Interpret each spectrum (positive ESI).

{"id": "S1", "z": "1+", "pepmass": 322.1800, "mz_array": [91.0538,92.0572,136.0756,147.1165,160.1119,176.0703,188.0697,189.0780,202.0854,228.2319,229.2352,235.1685,322.1796], "intensity_array": [0.033,0.015,0.031,0.033,0.045,0.660,0.019,0.041,0.027,0.016,0.044,0.007,1.000], "ann": ["C7H7+","","C8H10NO+","C11H15+","C11H14N+","C10H10NO2+","","","C12H12NO2+","","","","C21H24NO2+ precursor"]}
Tentative composition C21H24NO2+. (p = 0.58). RT = 10.8 min

{"id": "S2", "z": "1+", "pepmass": 353.2470, "mz_array": [81.0696,105.0697,131.0853,143.0854,145.1011,157.1010,159.1166,197.1322,199.1478,211.1479,225.1635,245.1534,252.1870,353.2473], "intensity_array": [0.126,0.073,0.065,0.057,0.067,0.186,0.064,0.091,0.055,0.139,0.115,0.055,0.161,1.000], "ann": ["C6H9+","C8H9+","C10H11+","C11H11+","C11H13+","C12H13+","C12H15+","C15H17+","C15H19+","C16H19+","C17H21+","C16H21O2+","C19H24+•","C24H33O2+ precursor"]}
Composition C24H33O2+; not identified further. Likely class: Steroids and steroid derivatives. (p = 0.99). RT = 10.8 min

{"id": "S3", "z": "1+", "pepmass": 394.2065, "mz_array": [97.0644,111.0438,115.0751,129.0544,143.0701,149.0234,155.0701,161.0806,173.0806,187.0963,193.0496,194.0524,199.0963,217.1067], "intensity_array": [0.037,0.189,0.199,0.441,0.247,0.041,0.456,0.311,0.851,1.000,0.054,0.031,0.045,0.456], "ann": ["","C6H7O2+","C6H11O2+","C6H9O3+","C7H11O3+","C8H5O3+","C8H11O3+","C7H13O4+","C8H13O4+","C9H15O4+","C10H9O4+","","C10H15O4+","C10H17O5+"]}
C17H32NO9+; most likely C17H28O9 as [M+NH4]+. No structure assigned. Likely class: Carboxylic acids and derivatives. (p = 0.96). RT = 10.9 min.
Candidates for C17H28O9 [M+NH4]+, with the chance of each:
0.14 COC(=O)CCCCC(=O)OCCOCCOC(=O)CCCCC(=O)O (in silico)
0.86 something else

{"id": "S4", "z": "1+", "pepmass": 318.2784, "mz_array": [58.0648,91.0539,226.2162,318.2786], "intensity_array": [0.028,0.240,0.431,1.000], "ann": ["C3H8N+","C7H7+","C14H28NO+","C21H36NO+ precursor"]}
C21H36NO+; most likely C21H36NO as [M]+. No structure assigned. Likely class: Benzene and substituted derivatives. (p = 0.93). RT = 11.0 min.
Candidates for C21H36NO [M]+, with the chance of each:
0.23 CC(=O)CCCCCCCCCC[N+](C)(C)Cc1ccccc1 (in silico)
0.77 something else

{"id": "S5", "z": "1+", "pepmass": 630.4042, "mz_array": [89.0593,93.0044,97.1010,101.8696,125.0960,133.0859,147.9512,197.1177,210.2426,215.1277,241.1439,259.1530,303.1803,369.3053], "intensity_array": [0.103,0.018,0.022,0.018,0.038,0.074,0.017,0.034,0.018,1.000,0.056,0.165,0.089,0.017], "ann": ["C4H9O2+","","","","","C6H13O3+","","","","C11H19O4+","C13H21O4+","C13H23O5+","C15H27O6+",""]}
C29H60NO13+; most likely C29H56O13 as [M+NH4]+. No structure assigned. (p = 0.94). RT = 11.1 min

{"id": "S6", "z": "1+", "pepmass": 560.3991, "mz_array": [59.0488,73.0639,87.0430,89.0593,103.0382,117.0906,129.0909,131.0684,133.0854,177.1101,184.0716,195.1230,222.0170,542.3615], "intensity_array": [1.000,0.069,0.114,0.771,0.044,0.513,0.189,0.070,0.349,0.139,0.056,0.153,0.070,0.121], "ann": ["C3H7O+","C4H9O+","C4H7O2+","C4H9O2+","C4H7O3+","C6H13O2+","C7H13O2+","","C6H13O3+","","","C8H19O5+","",""]}
C26H58NO11+; most likely C26H54O11 as [M+NH4]+. No structure assigned. Likely class: Organooxygen compounds. (p = 0.94). RT = 11.2 min.
Candidates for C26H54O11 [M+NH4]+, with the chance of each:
0.09 CC(CO)OCC(C)OCC(C)OCC(C)OCC(C)OCC(C)OCCOCCOCCOCCO (in silico)
0.04 CC(O)COC(C)COC(C)COC(C)COC(C)COC(C)COCCOCCOCCOCCO (in silico)
0.87 something else

{"id": "S7", "z": "1+", "pepmass": 482.3102, "mz_array": [146.0446,147.1160,225.1633,227.1426,234.1125,253.1945,255.2101,271.2051,283.2424,293.2254,317.2251,335.2354,353.2468,410.2680], "intensity_array": [0.232,0.117,0.116,0.196,0.146,1.000,0.953,0.358,0.266,0.574,0.188,0.581,0.117,0.255], "ann": ["C5H8NO4+","C11H15+","C17H21+","C16H19O+","C13H16NO3+","C19H25+","C19H27+","C19H27O+","C21H31+","","C24H29+","C24H31O+","C24H33O2+","C26H36NO3+"]}
C26H44NO7+; most likely C26H43NO7 as [M+H]+. No structure assigned. Likely class: Steroids and steroid derivatives. (p = 0.98). RT = 11.2 min

{"id": "S8", "z": "1+", "pepmass": 461.2711, "mz_array": [185.0944,215.1248,229.1040,255.1548,273.1664,287.1464,313.1978,317.1027,331.2090,345.1883,389.2511,403.2298,443.2604,461.2719], "intensity_array": [0.008,0.013,0.047,0.014,0.042,0.075,0.014,0.005,0.224,0.130,0.009,0.276,0.013,1.000], "ann": ["","C9H20NaO4+","C9H18NaO5+","","C12H26NaO5+","C12H24NaO6+","C15H30NaO5+","","C15H32NaO6+","C15H30NaO7+","","C18H36NaO8+","C21H40NaO8+","C21H42NaO9+ precursor"]}
C21H42NaO9+; most likely C21H42O9 as [M+Na]+. No structure assigned. (p = 0.95). RT = 11.3 min.
Candidates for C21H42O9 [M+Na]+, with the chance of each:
0.08 CC(O)COC(C)COC(C)COC(C)COC(C)COC(C)COC(C)C(=O)O (in silico)
0.06 CC(O)COC(C)COC(C)COC(C)COC(C)COC(C)COCCC(=O)O
0.05 CC(=O)COC(C)COC(CO)COC(C)COC(C)COC(C)COC(C)CO (in silico)
0.81 something else

{"id": "S9", "z": "1+", "pepmass": 361.1851, "mz_array": [69.0696,85.0279,91.0541,101.0595,111.0437,121.1020,123.1158,129.0544,147.0649,179.1057,197.1167,215.1275,223.1472,325.1787], "intensity_array": [0.089,0.027,0.021,0.145,0.092,0.012,0.011,0.385,0.394,0.017,0.046,1.000,0.014,0.016], "ann": ["C5H9+","","","C5H9O2+","C6H7O2+","","","C6H9O3+","C6H11O4+","","C11H17O3+","C11H19O4+","",""]}
Composition C17H29O8+; not identified further. Likely class: Carboxylic acids and derivatives. (p = 0.98). RT = 11.6 min

{"id": "S10", "z": "1+", "pepmass": 343.1746, "mz_array": [55.0541,69.0696,83.0489,101.0594,111.0438,129.0544,133.1000,143.0323,147.0650,151.1106,179.1066,197.1167,215.1276,343.1770], "intensity_array": [0.027,0.146,0.107,0.506,0.319,1.000,0.014,0.010,0.400,0.016,0.021,0.050,0.646,0.044], "ann": ["","C5H9+","C5H7O+","C5H9O2+","C6H7O2+","C6H9O3+","","","C6H11O4+","","","C11H17O3+","C11H19O4+","C17H27O7+ precursor"]}
Composition C17H27O7+; not identified further. (p = 0.96). RT = 11.6 min

{"id": "S11", "z": "1+", "pepmass": 822.5044, "mz_array": [87.0438,89.0594,97.1009,99.0430,107.0848,125.0960,133.0858,189.1111,197.1172,215.1274,241.1430,259.1536,303.1798], "intensity_array": [0.023,0.132,0.029,0.016,0.014,0.049,0.069,0.015,0.057,1.000,0.056,0.141,0.053], "ann": ["","C4H9O2+","","","","C8H13O+","C6H13O3+","","C11H17O3+","C11H19O4+","C13H21O4+","C13H23O5+","C15H27O6+"]}
C37H76NO18+; most likely C37H72O18 as [M+NH4]+. No structure assigned. (p = 0.95). RT = 11.9 min.
Candidates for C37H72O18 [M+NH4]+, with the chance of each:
0.17 O=C(O)CCCCCCCC(=O)OCCOCCOCCOCCOCCOCCOCCOCCOCCOCCOCCOCCOCCOCCO (in silico)
0.83 something else

{"id": "S12", "z": "1+", "pepmass": 601.2461, "mz_array": [213.0727,217.1064,239.0872,257.1011,367.1372,385.1470,386.1479,411.1636,429.1762,455.1898,456.1894,473.1995,474.2031,601.2465], "intensity_array": [0.009,0.008,0.007,0.019,0.024,0.105,0.017,0.022,0.013,0.041,0.010,0.121,0.025,1.000], "ann": ["C8H14NaO5+","C10H17O5+","","C12H17O6+","C18H23O8+","C16H26NaO9+","","C20H27O9+","","C22H31O10+","","","","C26H42NaO14+ precursor"]}
C26H42NaO14+; most likely C26H42O14 as [M+Na]+. No structure assigned. Likely class: Carboxylic acids and derivatives. (p = 0.99). RT = 12.0 min.
Candidates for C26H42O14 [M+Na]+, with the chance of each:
0.15 O=C(O)CCCCC(=O)OCCOCCOC(=O)CCCCC(=O)OCCOCCOC(=O)CCCCC(=O)O (in silico)
0.85 something else

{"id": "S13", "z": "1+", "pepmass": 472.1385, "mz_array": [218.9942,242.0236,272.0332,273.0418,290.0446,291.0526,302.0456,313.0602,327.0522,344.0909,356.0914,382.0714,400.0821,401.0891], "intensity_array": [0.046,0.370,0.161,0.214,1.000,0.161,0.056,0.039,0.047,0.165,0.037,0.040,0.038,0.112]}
Unassigned. RT = 12.0 min

{"id": "S14", "z": "1+", "pepmass": 667.3160, "mz_array": [78.9939,81.9755,111.0437,129.0544,142.8634,155.0701,173.0808,199.0964,217.1068,241.9550,261.1316,389.1780,433.2020,600.2203], "intensity_array": [0.025,0.025,0.096,0.092,0.028,1.000,0.468,0.026,0.336,0.027,0.064,0.043,0.056,0.028], "ann": ["","","C6H7O2+","C6H9O3+","","C8H11O3+","C8H13O4+","","C10H17O5+","","","","",""]}
C30H51O16+; most likely C30H50O16 as [M+H]+. No structure assigned. Likely class: Carboxylic acids and derivatives. (p = 0.94). RT = 12.3 min

{"id": "S15", "z": "1+", "pepmass": 348.3256, "mz_array": [58.0648,91.0538,119.0849,145.0645,146.0678,228.1465,238.2515,240.2680,256.2631,330.1767,330.3142,348.3254], "intensity_array": [0.021,0.209,0.008,0.053,0.051,0.008,0.008,0.019,0.361,0.010,0.006,1.000], "ann": ["C3H8N+","C7H7+","","","","","","C16H34N+","C16H34NO+","","","C23H42NO+ precursor"]}
Composition C23H42NO+; not identified further. Likely class: Benzene and substituted derivatives. (p = 1.00). RT = 12.7 min

{"id": "S16", "z": "1+", "pepmass": 361.1852, "mz_array": [55.0542,83.0489,97.0644,101.0595,111.0438,115.0752,129.0545,143.0702,147.0651,161.0808,183.1015,201.1120,215.1276,275.0882], "intensity_array": [0.037,0.058,0.045,0.165,0.345,0.348,1.000,0.522,0.343,0.854,0.163,0.197,0.342,0.052], "ann": ["","C5H7O+","C6H9O+","C5H9O2+","C6H7O2+","C6H11O2+","C6H9O3+","C7H11O3+","C6H11O4+","C7H13O4+","C10H15O3+","C10H17O4+","C11H19O4+",""]}
C17H29O8+; most likely C17H28O8 as [M+H]+. No structure assigned. (p = 0.96). RT = 12.8 min

{"id": "S17", "z": "1+", "pepmass": 433.2425, "mz_array": [69.0696,83.0487,101.0593,111.0437,129.0544,136.0210,147.0648,155.0697,197.1164,201.1110,215.1274,287.1851,289.0360,397.1176], "intensity_array": [0.074,0.071,0.276,0.153,0.643,0.078,0.586,0.080,0.066,0.107,1.000,0.080,0.050,0.058], "ann": ["C5H9+","C5H7O+","C5H9O2+","C6H7O2+","C6H9O3+","","C6H11O4+","C8H11O3+","C11H17O3+","C10H17O4+","C11H19O4+","C15H27O5+","",""]}
Composition C21H37O9+; not identified further. (p = 0.96). RT = 13.1 min

{"id": "S18", "z": "1+", "pepmass": 508.3104, "mz_array": [129.0540,147.0647,198.8517,201.1111,207.2132,256.2630,300.2888,329.9449,344.3148,347.3451,404.4827,446.3458,467.1702,490.3724], "intensity_array": [0.154,0.207,0.039,0.130,0.047,1.000,0.674,0.036,0.038,0.039,0.036,0.176,0.036,0.074], "ann": ["C6H9O3+","C6H11O4+","","C10H17O4+","","C16H34NO+","C18H38NO2+","","","","","","",""]}
Composition C24H46NO10+; not identified further. Another ion of the same compound would help confirm this. (p = 0.96). RT = 13.4 min

{"id": "S19", "z": "1+", "pepmass": 516.3734, "mz_array": [57.0695,69.0696,73.0645,83.0851,85.1009,87.0438,89.0594,107.0701,117.0907,129.1266,133.0857,173.1523,177.1115,445.2770], "intensity_array": [0.016,0.031,0.043,0.017,0.388,0.059,1.000,0.066,0.068,0.052,0.413,0.020,0.061,0.125], "ann": ["C4H9+","C5H9+","C4H9O+","C6H11+","C6H13+","C4H7O2+","C4H9O2+","C4H11O3+","C6H13O2+","C8H17O+","C6H13O3+","","C8H17O4+",""]}
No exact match. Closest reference: Polidocanol, CCCCCCCCCCCCOCCOCCOCCOCCOCCOCCOCCOCCOCCO ([M+NH4]+ 600.4681), shifted by -84.0939 (-C6H12). Likely C24H50O10, observed as [M+NH4]+. The link is tentative. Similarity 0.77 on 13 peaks. RT = 13.6 min

{"id": "S20", "z": "1+", "pepmass": 257.1744, "mz_array": [69.0696,83.0489,101.0595,111.0439,129.0545,133.1011,147.0651,151.1118,169.1222,171.1019,179.1064,197.1171,215.1276,257.1739], "intensity_array": [0.192,0.044,0.390,0.274,1.000,0.017,0.845,0.023,0.015,0.026,0.048,0.070,0.018,0.503], "ann": ["C5H9+","C5H7O+","C5H9O2+","C6H7O2+","C6H9O3+","","C6H11O4+","","","","C11H15O2+","C11H17O3+","","C14H25O4+ precursor"]}
Composition C14H25O4+; not identified further. Likely class: Fatty Acyls. (p = 1.00). RT = 13.8 min

{"id": "S21", "z": "1+", "pepmass": 462.2666, "mz_array": [126.0218,159.1167,199.1480,208.0636,209.1323,213.1635,227.1430,227.1788,241.1948,295.2418,319.2419,337.2523,338.2558,462.2660], "intensity_array": [0.750,0.154,0.233,0.452,0.300,0.209,0.372,0.238,0.203,0.180,0.506,1.000,0.145,0.463], "ann": ["C2H8NO3S+","C12H15+","C15H19+","C7H14NO4S+","C16H17+","C16H21+","C16H19O+","C17H23+","C18H25+","","C24H31+","C24H33O+","","C26H40NO4S+ precursor"]}
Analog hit: Taurodeoxycholic acid | CC(CCC(=O)NCCS(=O)(=O)O)C1CCC2C3CCC4CC(O)CCC4(C)C3CC(O)C12C | [M+H-2H2O]+ | delta -2.0157 | -H2. That gives C26H40NO4S+. The link is tentative. RT = 13.9 min

{"id": "S22", "z": "1+", "pepmass": 462.3206, "mz_array": [90.0547,172.0968,199.1480,209.1320,211.1481,213.1636,227.1436,227.1793,309.2565,319.2419,337.2523,355.2642,426.2998,462.3145], "intensity_array": [0.649,0.171,0.131,0.214,0.142,0.465,0.272,0.334,0.180,0.574,1.000,0.228,0.246,0.132], "ann": ["C3H8NO2+","C8H14NO3+ (piece *C(C)CCC(=O)NC(C)C(=O)O)","C15H19+","C16H17+","C16H19+","C16H21+","C16H19O+","C17H23+","C23H33+","C24H31+","C24H33O+","","C27H40NO3+",""]}
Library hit: Ala-CA; C27H45NO6; [M+H-H2O]+; CC(NC(=O)CCC(C)C1CCC2C3C(O)CC4CC(O)CCC4(C)C3CC(O)C12C)C(=O)O. RT = 14.1 min

{"id": "S23", "z": "1+", "pepmass": 577.3544, "mz_array": [229.1054,273.1660,287.1461,313.1985,331.2082,345.1881,371.2411,389.2522,403.2285,429.2842,487.3240,505.3343,506.3376,577.3551], "intensity_array": [0.042,0.042,0.139,0.026,0.038,0.143,0.050,0.026,0.062,0.032,0.193,0.890,0.043,1.000], "ann": ["","C12H26NaO5+","C12H24NaO6+","","C15H32NaO6+","C15H30NaO7+","","","C18H36NaO8+","","C24H48NaO8+","C24H50NaO9+","","C27H54NaO11+ precursor"]}
C27H54NaO11+; most likely C27H54O11 as [M+Na]+. No structure assigned. (p = 0.97). RT = 14.3 min.
Candidates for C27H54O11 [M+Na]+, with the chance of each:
0.25 CC(O)COC(C)COC(C)COC(C)COC(C)COC(C)COC(C)COC(C)COCCC(=O)O
0.05 CC(CO)OCC(C)OCC(C)OCC(C)OCC(C)OCC(C)OCC(C)OCC(C)OCCC(=O)O (in silico)
0.70 something else

{"id": "S24", "z": "1+", "pepmass": 426.2995, "mz_array": [90.0546,159.1163,172.0965,199.1478,209.1321,211.1476,213.1633,225.1634,227.1428,227.1787,295.2418,319.2415,337.2521,426.2994], "intensity_array": [0.488,0.118,0.196,0.121,0.258,0.116,0.236,0.111,0.233,0.162,0.166,0.600,1.000,0.193], "ann": ["C3H8NO2+","C12H15+","C8H14NO3+","C15H19+","C16H17+","C16H19+","C16H21+","C17H21+","C16H19O+","C17H23+","C22H31+","C24H31+","C24H33O+","C27H40NO3+ precursor"]}
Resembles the [M+H-2H2O]+ spectrum of Ala-DCA (CC(NC(=O)CCC(C)C1CCC2C3CCC4CC(O)CCC4(C)C3CC(O)C12C)C(=O)O, m/z 428.3159); the precursor differs by -H2. That gives C27H40NO3+. The link is tentative. RT = 14.3 min

{"id": "S25", "z": "1+", "pepmass": 355.2625, "mz_array": [145.1010,147.1167,159.1166,161.1323,199.1478,213.1635,227.1790,241.1947,245.1533,254.2025,255.2097,273.1848,337.2523,355.2627], "intensity_array": [0.054,0.041,0.059,0.037,0.065,0.103,0.072,0.053,0.069,0.044,0.040,0.047,0.045,1.000], "ann": ["C11H13+","C11H15+","C12H15+","C12H17+","C15H19+","C16H21+","C17H23+","C18H25+","C16H21O2+","C19H26+•","C19H27+","C18H25O2+","C24H33O+","C24H35O2+ precursor"]}
Composition C24H35O2+; not identified further. Likely class: Steroids and steroid derivatives. (p = 1.00). RT = 14.5 min

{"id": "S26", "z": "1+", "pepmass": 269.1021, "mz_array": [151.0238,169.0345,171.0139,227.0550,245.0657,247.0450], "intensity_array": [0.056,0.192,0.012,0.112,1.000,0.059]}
Not annotated. RT = 14.6 min

{"id": "S27", "z": "1+", "pepmass": 522.3265, "mz_array": [101.0593,111.0440,114.1352,129.0544,147.0651,165.0556,193.0162,201.1119,215.1278,287.1829,302.8518,310.3881,376.0538,415.2345], "intensity_array": [0.247,0.206,0.058,1.000,0.938,0.060,0.065,0.714,0.306,0.066,0.058,0.091,0.064,0.120], "ann": ["C5H9O2+","C6H7O2+","","C6H9O3+","C6H11O4+","","","C10H17O4+","C11H19O4+","","","","",""]}
C25H48NO10+; most likely C25H44O10 as [M+NH4]+. No structure assigned. (p = 0.92). RT = 14.8 min

{"id": "S28", "z": "1+", "pepmass": 413.3366, "mz_array": [70.0648,95.0851,97.0757,113.0705,115.0863,116.0702,133.0967,141.0656,149.0234,158.0810,359.3051,377.3163,378.2998,396.3106], "intensity_array": [0.205,0.019,0.019,0.018,1.000,0.175,0.067,0.037,0.017,0.049,0.036,0.017,0.038,0.028], "ann": ["C4H8N+","C7H11+","C5H9N2+","","C5H11N2O+","C5H10NO2+","C5H13N2O2+","","","","","C23H41N2O2+","","C23H42NO4+"]}
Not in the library, but it fragments like FA 16:1 amide of ornithine offset by +44.0262 = +C2H4O. Formula C23H44N2O4, [M+H]+. The formula is firmer than the structure. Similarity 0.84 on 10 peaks. RT = 15.0 min

{"id": "S29", "z": "1+", "pepmass": 424.3266, "mz_array": [57.0333,59.0489,70.0646,81.0698,88.0754,97.0639,99.0804,106.0857,115.0751,117.0910,128.0606,152.0145,157.1223,325.2727], "intensity_array": [1.000,0.403,0.088,0.291,0.428,0.134,0.422,0.159,0.896,0.226,0.045,0.046,0.880,0.146], "ann": ["C3H5O+","C3H7O+","","C6H9+","","C6H9O+","C6H11O+","","C6H11O2+","C6H13O2+","","","C9H17O2+","C20H37O3+"]}
Composition C21H46NO7+; not identified further. (p = 1.00). RT = 15.1 min

{"id": "S30", "z": "1+", "pepmass": 635.3965, "mz_array": [229.1042,273.1672,287.1465,331.2089,345.1883,371.2401,389.2516,403.2293,429.2825,461.2698,545.3654,563.3759,564.3807,635.3969], "intensity_array": [0.052,0.086,0.273,0.140,0.314,0.060,0.080,0.208,0.073,0.071,0.223,0.843,0.059,1.000], "ann": ["C9H18NaO5+","C12H26NaO5+","C12H24NaO6+","C15H32NaO6+","C15H30NaO7+","C18H36NaO6+","C20H37O7+","C18H36NaO8+","C21H42NaO7+","C21H42NaO9+","C27H54NaO9+","C27H56NaO10+","","C30H60NaO12+ precursor"]}
C30H60NaO12+; most likely C30H60O12 as [M+Na]+. No structure assigned. (p = 0.96). RT = 15.5 min.
Candidates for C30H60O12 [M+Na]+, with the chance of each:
0.07 CC(O)COC(C)COC(C)COC(C)COC(C)COC(C)COC(C)COC(C)COC(C)COCCC(=O)O
0.03 CC(O)COC(C)COC(C)COC(C)COC(C)COC(C)COC(C)COC(C)COC(C)COC(C)C(=O)O (in silico)
0.90 something else

{"id": "S31", "z": "1+", "pepmass": 454.3309, "mz_array": [76.0391,118.0861,158.0811,199.1480,209.1324,211.1481,213.1637,225.1638,227.1432,227.1789,295.2425,319.2420,337.2525,412.2846], "intensity_array": [0.181,0.168,0.163,0.109,0.185,0.110,0.189,0.111,0.203,0.145,0.150,0.540,1.000,0.128], "ann": ["C2H6NO2+","C5H12NO2+","C7H12NO3+","C15H19+","C16H17+","C16H19+","C16H21+","C17H21+","C16H19O+","C17H23+","","C24H31+","C24H33O+","C26H38NO3+"]}
C29H44NO3+; most likely C29H47NO5 as [M+H-2H2O]+. No structure assigned. (p = 0.72). RT = 15.8 min

{"id": "S32", "z": "1+", "pepmass": 472.3414, "mz_array": [76.0390,118.0860,158.0810,199.1476,200.1280,209.1323,211.1476,213.1634,227.1427,227.1783,319.2419,337.2523,412.2854,454.3310], "intensity_array": [0.230,0.161,0.160,0.136,0.115,0.248,0.117,0.228,0.294,0.131,0.573,1.000,0.137,0.132], "ann": ["C2H6NO2+","C5H12NO2+","C7H12NO3+","C15H19+","C10H18NO3+","C16H17+","C16H19+","C16H21+","C16H19O+","C17H23+","","C24H33O+","","C29H44NO3+"]}
Composition C29H46NO4+; not identified further. Likely class: Steroids and steroid derivatives. (p = 1.00). RT = 15.9 min

{"id": "S33", "z": "1+", "pepmass": 462.3213, "mz_array": [90.0546,172.0971,176.1275,199.1477,209.1329,213.1638,227.1434,227.1795,238.1649,241.1955,319.2414,337.2516,374.3608,426.3014], "intensity_array": [0.536,0.194,0.438,0.222,0.267,0.253,0.217,0.246,0.246,0.180,0.639,1.000,0.168,0.206], "ann": ["C3H8NO2+","C8H14NO3+","C8H18NO3+","C15H19+","C16H17+","C16H21+","C16H19O+","C17H23+","C10H24NO5+","C18H25+","C24H31+","C24H33O+","",""]}
Composition C27H44NO5+; not identified further. Likely class: Steroids and steroid derivatives. (p = 1.00). RT = 16.0 min

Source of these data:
Source given for the study: environmental samples
Acquired on: Q Exactive
Preparation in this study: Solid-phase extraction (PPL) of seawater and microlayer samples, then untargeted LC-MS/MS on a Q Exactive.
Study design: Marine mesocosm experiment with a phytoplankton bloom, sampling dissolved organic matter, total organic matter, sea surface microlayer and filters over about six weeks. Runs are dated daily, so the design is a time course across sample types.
This injection: material: sea surface microlayer; extract: solid-phase extraction (PPL); setting: seaspray mesocosm
Title: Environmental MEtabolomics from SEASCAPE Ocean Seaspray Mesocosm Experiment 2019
